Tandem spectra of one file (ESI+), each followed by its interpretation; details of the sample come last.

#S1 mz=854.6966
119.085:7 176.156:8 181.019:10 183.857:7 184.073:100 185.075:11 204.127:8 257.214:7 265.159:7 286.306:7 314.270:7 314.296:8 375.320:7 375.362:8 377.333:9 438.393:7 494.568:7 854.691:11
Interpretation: Lipid: PC O-42:3 (C50H96NO7P, [M+H]+). Eluted at 9.3 min.
Assigned peaks: 119.085 C9H11+ | 184.073 C5H15NO4P+ | 265.159 C19H21O+ | 314.270 C18H36NO3+ | 375.362 C26H47O+ | 438.393 C27H52NO3+ | 494.568 C34H72N+ | 854.691 C50H97NO7P+ (precursor)

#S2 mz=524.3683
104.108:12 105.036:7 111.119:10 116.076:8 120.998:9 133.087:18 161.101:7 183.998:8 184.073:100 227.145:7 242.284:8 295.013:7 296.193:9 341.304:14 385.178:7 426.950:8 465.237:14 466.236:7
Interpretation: [M+H]+ of LPC 18:0, C26H54NO7P (rule-based lipid annotation). Eluted at 6.5 min.
Assigned peaks: 104.108 C5H14NO+ | 184.073 C5H15NO4P+ | 242.284 C16H36N+ | 341.304 C21H41O3+

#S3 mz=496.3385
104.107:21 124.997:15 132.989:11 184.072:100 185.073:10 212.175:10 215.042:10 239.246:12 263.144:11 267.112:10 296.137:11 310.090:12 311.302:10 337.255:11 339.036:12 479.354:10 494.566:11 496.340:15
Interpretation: Fragments are those of a lysophosphatidylcholine. Mass fits LPC 16:0, C24H50NO7P, as [M+H]+. Branching and the place of the chain on the backbone are not determined. Eluted at 5.8 min.
Assigned peaks: 104.107 C5H14NO+ | 184.072 C5H15NO4P+ | 496.340 C24H51NO7P+ (precursor)

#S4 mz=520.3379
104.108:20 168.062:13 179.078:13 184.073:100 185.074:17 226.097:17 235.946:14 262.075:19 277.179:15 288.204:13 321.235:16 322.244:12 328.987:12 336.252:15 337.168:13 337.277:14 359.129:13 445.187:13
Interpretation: LPC 18:2, C26H50NO7P, [M+H]+; lysophosphatidylcholine by its class-specific fragments. Eluted at 5.8 min.
Assigned peaks: 104.108 C5H14NO+ | 184.073 C5H15NO4P+ | 262.075 C14H15O3P+• | 277.179 C17H25O3+ | 336.252 C20H34NO3+ | 337.277 C24H35N+•

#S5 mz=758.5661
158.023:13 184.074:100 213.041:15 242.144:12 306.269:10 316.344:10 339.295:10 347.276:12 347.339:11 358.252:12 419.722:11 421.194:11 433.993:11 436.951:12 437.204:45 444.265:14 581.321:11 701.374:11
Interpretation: PC 34:2, C42H80NO8P, [M+H]+; phosphatidylcholine by its class-specific fragments. Eluted at 5.9 min.
Assigned peaks: 184.074 C5H15NO4P+ | 213.041 C12H7NO3+• | 444.265 C23H41O6P+•

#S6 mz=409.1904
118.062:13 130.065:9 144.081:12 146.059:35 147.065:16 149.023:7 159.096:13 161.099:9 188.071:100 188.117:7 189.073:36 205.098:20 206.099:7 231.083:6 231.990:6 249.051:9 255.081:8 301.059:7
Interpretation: Ion formula C22H25N4O4+; adduct and structure open. Class: Indoles and derivatives. Eluted at 1.6 min.
Assigned peaks: 130.065 C9H8N+ | 144.081 C10H10N+ | 146.059 C7H6N4+• | 147.065 C6H11O4+ | 149.023 C8H5O3+ | 188.071 C11H10NO2+ | 205.098 C11H13N2O2+ | 255.081 C19H11O+
Ranked candidates for C11H12N2O2 [2M+H]+: Tryptophan, NC(Cc1c[nH]c2ccccc12)C(=O)O, p=30% | not listed, p=70%

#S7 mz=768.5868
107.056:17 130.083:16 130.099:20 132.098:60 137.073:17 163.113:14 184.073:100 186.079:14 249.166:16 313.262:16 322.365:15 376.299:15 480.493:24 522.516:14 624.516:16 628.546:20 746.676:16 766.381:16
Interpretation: ether phosphatidylcholine; PC O-36:4; C44H82NO7P; [M+H]+. Only the total of carbons and double bonds is known. Eluted at 8.0 min.
Assigned peaks: 184.073 C5H15NO4P+ | 628.546 C37H75NO4P+

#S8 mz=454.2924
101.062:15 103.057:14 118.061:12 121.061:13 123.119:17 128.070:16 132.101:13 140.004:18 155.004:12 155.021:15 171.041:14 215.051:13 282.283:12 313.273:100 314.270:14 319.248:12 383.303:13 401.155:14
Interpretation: lysophosphatidylethanolamine; LPE 16:0; C21H44NO7P; [M+H]+. Branching and the place of the chain on the backbone are not determined. Eluted at 5.9 min.
Assigned peaks: 128.070 C6H10NO2+ | 132.101 C6H14NO2+ | 155.021 C6H5NO4+• | 171.041 C4H12O5P+ | 313.273 C19H37O3+ | 314.270 C18H36NO3+

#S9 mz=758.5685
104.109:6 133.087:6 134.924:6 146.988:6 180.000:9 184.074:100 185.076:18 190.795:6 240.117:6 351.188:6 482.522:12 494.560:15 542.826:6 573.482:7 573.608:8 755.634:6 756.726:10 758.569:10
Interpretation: Level 3: PC 34:2 | C42H80NO8P | [M+H]+. Eluted at 12.8 min.
Assigned peaks: 184.074 C5H15NO4P+ | 758.569 C42H81NO8P+ (precursor)

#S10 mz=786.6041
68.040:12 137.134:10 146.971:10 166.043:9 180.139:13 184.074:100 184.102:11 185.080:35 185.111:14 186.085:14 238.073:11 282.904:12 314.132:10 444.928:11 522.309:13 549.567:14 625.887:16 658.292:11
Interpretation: Level 3: PC 36:2 | C44H84NO8P | [M+H]+. Eluted at 13.4 min.
Assigned peaks: 180.139 C11H18NO+ | 184.074 C5H15NO4P+

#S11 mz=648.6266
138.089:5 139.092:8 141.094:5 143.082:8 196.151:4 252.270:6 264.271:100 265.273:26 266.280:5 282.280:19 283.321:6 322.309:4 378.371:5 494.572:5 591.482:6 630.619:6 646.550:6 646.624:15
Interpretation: Lipid: Cer 18:1;O2/24:1 (C42H81NO3, [M+H]+). Double-bond positions are not determined. Eluted at 12.3 min.
Assigned peaks: 282.280 C18H36NO+ | 322.309 C21H40NO+ | 378.371 C25H48NO+ | 630.619 C42H80NO2+ loss of H2O

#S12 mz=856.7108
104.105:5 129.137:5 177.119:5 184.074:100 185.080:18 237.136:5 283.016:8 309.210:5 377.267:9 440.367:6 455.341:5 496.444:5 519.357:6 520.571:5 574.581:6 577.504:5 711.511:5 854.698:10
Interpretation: Lipid: PC O-42:2 (C50H98NO7P, [M+H]+). Sum composition; the individual chains are not resolved. Eluted at 9.1 min.
Assigned peaks: 184.074 C5H15NO4P+ | 185.080 C9H13O4+ | 377.267 C23H37O4+

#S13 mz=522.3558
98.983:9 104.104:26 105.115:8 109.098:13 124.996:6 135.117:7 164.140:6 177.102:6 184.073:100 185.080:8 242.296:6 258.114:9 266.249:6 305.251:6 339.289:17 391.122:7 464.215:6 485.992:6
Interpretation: Ion formula C26H53NO7P+; adduct and structure open. Class: Glycerophospholipids. Eluted at 6.3 min.
Assigned peaks: 98.983 H4O4P+ | 135.117 C10H15+ | 184.073 C5H15NO4P+ | 185.080 C9H13O4+ | 266.249 C17H32NO+ | 339.289 C21H39O3+

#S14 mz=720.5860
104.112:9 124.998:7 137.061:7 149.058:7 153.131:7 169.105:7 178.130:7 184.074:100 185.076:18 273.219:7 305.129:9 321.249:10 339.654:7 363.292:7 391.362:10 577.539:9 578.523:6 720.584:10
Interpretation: Level 3: PC O-32:0 | C40H82NO7P | [M+H]+. Eluted at 7.0 min.
Assigned peaks: 578.523 C33H73NO4P+ | 720.584 C40H83NO7P+ (precursor)

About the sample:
Study organism: Pseudomonas aeruginosa group
Acquired on: maXis
Study design: Sputum samples from people with cystic fibrosis, healthy controls and a control group were grown in artificial media mimicking the CF lung at different pH values. The design tests how medium pH affects the metabolome of the resulting cultures. Raw sputum samples are also included.
Run details: material: sputum culture in artificial CF medium; setting: pH 7; health: cystic fibrosis
Study: WinCF pH Experiments
Tags: cystic fibrosis
